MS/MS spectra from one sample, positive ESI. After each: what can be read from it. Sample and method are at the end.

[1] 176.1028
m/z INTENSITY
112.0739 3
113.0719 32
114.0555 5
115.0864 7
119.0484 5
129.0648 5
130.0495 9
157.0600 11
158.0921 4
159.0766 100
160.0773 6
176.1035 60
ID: Tentative: Citrulline (C6H13N3O3, [M+H]+), NC(=O)NCCCC(N)C(=O)O, or a close isomer. Class: Carboxylic acids and derivatives. Retention 17 s.
Peaks: 113.0719 C5H9N2O+ (loss of CH5NO2); 114.0555 C5H8NO2+ (loss of CH6N2O); 115.0864 C5H11N2O+ (loss of CH3NO2); 159.0766 C6H11N2O3+ (loss of NH3); 176.1035 C6H14N3O3+ precursor

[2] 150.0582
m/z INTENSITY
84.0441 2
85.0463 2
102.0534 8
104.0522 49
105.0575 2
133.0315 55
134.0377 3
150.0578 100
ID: Ion formula C5H12NO2S+; adduct and structure open. Class: Carboxylic acids and derivatives. (p = 1.00). Retention 18 s.
Peaks: 102.0534 C4H8NO2+ (loss of CH4S); 104.0522 C4H10NS+ (loss of CH2O2); 133.0315 C5H9O2S+ (loss of NH3); 150.0578 C5H12NO2S+ precursor

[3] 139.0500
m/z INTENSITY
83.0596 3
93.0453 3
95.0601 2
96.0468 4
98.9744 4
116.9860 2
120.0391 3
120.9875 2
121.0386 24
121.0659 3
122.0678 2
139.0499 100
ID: Likely formula C6H6N2O2 ([M+H]+, ion C6H7N2O2+). (p = 0.90). Retention 19 s.
Chance of each structure for C6H6N2O2 [M+H]+: Urocanic acid, O=C(O)C=Cc1cnc[nH]1, p=44%; 2-aminonicotinic acid, Nc1ncccc1C(=O)O, p=5%; 4-aminonicotinic acid, Nc1ccncc1C(=O)O, p=3%; other, p=48%
Peaks: 83.0596 C4H7N2+ (loss of C2O2); 93.0453 C5H5N2+ (loss of CH2O2); 95.0601 C5H7N2+ (loss of CO2); 121.0386 C6H5N2O+ (loss of H2O); 139.0499 C6H7N2O2+ precursor

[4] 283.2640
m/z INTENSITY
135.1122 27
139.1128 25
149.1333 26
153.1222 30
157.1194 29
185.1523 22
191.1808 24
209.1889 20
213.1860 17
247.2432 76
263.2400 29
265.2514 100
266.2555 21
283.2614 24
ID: Ion formula C18H35O2+; adduct and structure open. (p = 0.96). Retention 47 s.
Peaks: 139.1128 C9H15O+ (loss of C9H20O); 149.1333 C11H17+ (loss of C7H18O2); 185.1523 C11H21O2+ (loss of C7H14); 209.1889 C14H25O+ (loss of C4H10O); 213.1860 C13H25O2+ (loss of C5H10); 247.2432 C18H31+ (loss of 2 H2O); 265.2514 C18H33O+ (loss of H2O); 283.2614 C18H35O2+ precursor

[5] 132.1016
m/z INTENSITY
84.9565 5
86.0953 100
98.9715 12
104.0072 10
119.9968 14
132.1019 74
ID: Likely formula C6H13NO2 ([M+H]+, ion C6H14NO2+). Class: Carboxylic acids and derivatives. (p = 0.92). Retention 50 s.
Chance of each structure for C6H13NO2 [M+H]+: Isoleucine, CCC(C)C(N)C(=O)O, p=30%; Leucine, CC(C)CC(N)C(=O)O, p=4%; other, p=66%
Peaks: 86.0953 C5H12N+ (loss of CH2O2); 132.1019 C6H14NO2+ precursor

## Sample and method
Organism: Mus musculus
Instrument: maXis
Preparation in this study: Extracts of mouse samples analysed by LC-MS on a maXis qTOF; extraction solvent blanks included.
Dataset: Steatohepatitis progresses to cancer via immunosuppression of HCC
Keywords: HCC, NAFLD, NASH
